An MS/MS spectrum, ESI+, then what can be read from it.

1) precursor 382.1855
M [10-30%] at m/z 126.055 [C6H8NO2+]; 155.107 [C9H15O2+]; 157.101 [C12H13+]; 173.096 [C12H13O+]; 185.096 [C13H13O+]; 191.107 [C12H15O2+]; 201.091 [C13H13O2+]; 202.122 [C13H16NO+]; 203.107 [C13H15O2+]; 205.123 [C13H17O2+]; 220.133 [C13H18NO2+]; 230.117 [C14H16NO2+]; 231.102 [C14H15O3+]; 244.134 [C15H18NO2+]; 245.117 [C15H17O3+]; 280.155 [C15H22NO4+]; 287.128 [C17H19O4+ (C2H9NO3 lost)]; 290.140 [C16H20NO4+ (C3H8O3 lost)]; 301.144 [C18H21O4+ (CH7NO3 lost)]; 305.139 [C17H21O5+ (C2H7NO2 lost)]; 315.123 [C18H19O5+ (CH9NO2 lost)]; 319.154 [C18H23O5+ (CH5NO2 lost)]; 329.175; 333.134 [C18H21O6+ (CH7NO lost)]; 340.176 [C17H26NO6+ (C2H2O lost)]; 347.186; 350.161; 365.197; 382.188 [C19H28NO7+ precursor].
S [30-70%] at m/z 95.086 [C7H11+]; 145.101 [C11H13+]; 248.128 [C14H18NO3+]; 347.149 [C19H23O6+ (H2O + NH3 lost)]; 365.159 [C19H25O7+ (NH3 lost)].
VS [above 70% of base peak] at m/z 262.144 [C15H20NO3+]; 322.165 [C17H24NO5+ (C2H4O2 lost)].
Assignment: Composition C19H28NO7+; not identified further. tR 409 s.

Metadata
Mass spectrometer: Q Exactive
Material: DOM standard
Run type: standard
Dataset: Moorea2021 Diel PearlJam Recharge
Repository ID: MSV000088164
